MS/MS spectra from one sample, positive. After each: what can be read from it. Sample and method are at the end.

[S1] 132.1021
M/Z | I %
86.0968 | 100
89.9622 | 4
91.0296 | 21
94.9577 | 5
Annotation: Ion C6H14NO2+, likely [M+H]+ of C6H13NO2; structure open. Likely class: Carboxylic acids and derivatives. Elutes at 2 s.
Ranked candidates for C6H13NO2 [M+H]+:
- Isoleucine, CCC(C)C(N)C(=O)O 0.27
- Leucine, CC(C)CC(N)C(=O)O 0.06
- none of these 0.67
Peaks:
- 86.0968 C5H12N+ (loss of CH2O2)

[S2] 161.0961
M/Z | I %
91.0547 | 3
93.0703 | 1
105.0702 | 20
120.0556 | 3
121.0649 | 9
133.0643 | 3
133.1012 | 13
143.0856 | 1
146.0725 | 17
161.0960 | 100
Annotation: Composition C11H13O+; not identified further. Elutes at 11 s.
Peaks:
- 161.0960 C11H13O+ (precursor)
- 146.0725 C10H10O+•
- 143.0856 C11H11+ (loss of H2O)
- 133.1012 C10H13+ (loss of CO)
- 133.0643 C9H9O+ (loss of C2H4)
- 121.0649 C8H9O+ (loss of C3H4)
- 105.0702 C8H9+ (loss of C3H4O)
- 93.0703 C7H9+ (loss of C4H4O)
- 91.0547 C7H7+ (loss of C4H6O)

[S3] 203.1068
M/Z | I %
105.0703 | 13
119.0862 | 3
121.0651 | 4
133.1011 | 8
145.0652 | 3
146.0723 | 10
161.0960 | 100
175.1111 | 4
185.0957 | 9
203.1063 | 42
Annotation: Composition C13H15O2+; not identified further. Elutes at 2 s.
Peaks:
- 203.1063 C13H15O2+ (precursor)
- 185.0957 C13H13O+ (loss of H2O)
- 161.0960 C11H13O+ (loss of C2H2O)
- 133.1011 C10H13+ (loss of C3H2O2)
- 121.0651 C8H9O+ (loss of C5H6O)
- 105.0703 C8H9+ (loss of C5H6O2)

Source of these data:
Instrument: Q Exactive Plus
Study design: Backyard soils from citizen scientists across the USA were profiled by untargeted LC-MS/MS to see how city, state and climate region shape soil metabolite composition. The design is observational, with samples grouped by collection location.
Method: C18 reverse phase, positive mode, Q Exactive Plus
Run type: pooled QC
Dataset: Universtiy of Oklahoma USA soils 2019
MassIVE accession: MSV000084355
